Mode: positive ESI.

spec = Spectrum(title="F1", pepmass=114.0914, charge="1+", ms2=[(42.0336,18,"C2H4N+"),(44.0493,14,"C2H6N+"),(60.0441,100,"C2H6NO+"),(70.0284,4),(82.0648,16,"C5H8N+"),(96.0804,17,"C6H10N+"),(97.0882,13),(114.0909,34,"C6H12NO+ (precursor)")])
Result: Ion formula C6H12NO+; adduct and structure open. tR 6.8 min. Energy setting: 35.

spec = Spectrum(title="F2", pepmass=125.1073, charge="1+", ms2=[(41.0384,8,"C3H5+"),(42.0336,8,"C2H4N+"),(42.9177,2),(43.0428,2),(44.9377,3),(46.9510,2),(57.0696,24,"C4H9+"),(61.0917,4),(69.0444,54,"C3H5N2+"),(80.0494,3,"C5H6N+"),(81.0444,6,"C4H5N2+"),(84.0441,5),(84.9109,7),(84.9348,2),(95.0600,13,"C5H7N2+"),(96.0678,3),(97.0755,3,"C5H9N2+"),(107.0601,8),(109.0756,28,"C6H9N2+"),(110.0835,28),(125.1069,100,"C7H13N2+ (precursor)")])
Result: Ion formula C7H13N2+; adduct and structure open. Class: Azoles. tR 6.8 min. Energy setting: 35.

spec = Spectrum(title="F3", pepmass=264.1595, charge="1+", ms2=[(70.0648,7,"C4H8N+"),(88.0754,54,"C4H10NO+"),(109.0644,8,"C7H9O+"),(121.0644,27,"C8H9O+"),(128.1066,29,"C7H14NO+"),(149.0957,100,"C10H13O+"),(177.0907,4),(264.1592,15,"C15H22NO3+ (precursor)")])
Result: Ion formula C15H22NO3+; adduct and structure open. Class: Organooxygen compounds. tR 6.8 min. Energy setting: 35.

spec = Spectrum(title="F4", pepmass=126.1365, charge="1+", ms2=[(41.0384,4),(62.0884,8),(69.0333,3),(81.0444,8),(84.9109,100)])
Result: Unknown. tR 6.8 min. Energy setting: 35.

spec = Spectrum(title="F5", pepmass=218.0925, charge="1+", ms2=[(60.0806,7),(85.0281,100,"C4H5O2+"),(91.0540,6,"C7H7+"),(94.1134,4),(118.0646,12,"C8H8N+"),(130.0644,4),(145.0756,72,"C9H9N2+"),(147.0547,14,"C8H7N2O+"),(172.2054,4)])
Result: Ion C11H12N3O2+, likely [M+H]+ of C11H11N3O2; structure open. tR 6.8 min. Energy setting: 35.

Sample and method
Species: Homo sapiens
MS platform: Thermo Orbitrap Fusion Lumos Tribrid
Study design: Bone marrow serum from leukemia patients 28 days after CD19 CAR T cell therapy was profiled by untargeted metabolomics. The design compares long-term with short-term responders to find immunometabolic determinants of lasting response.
Treatment: CD19 CAR T cell therapy
Time: day 28 after CAR T infusion
Clinical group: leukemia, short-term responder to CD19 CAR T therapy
Method: HILIC positive
Material: bone marrow serum
Project: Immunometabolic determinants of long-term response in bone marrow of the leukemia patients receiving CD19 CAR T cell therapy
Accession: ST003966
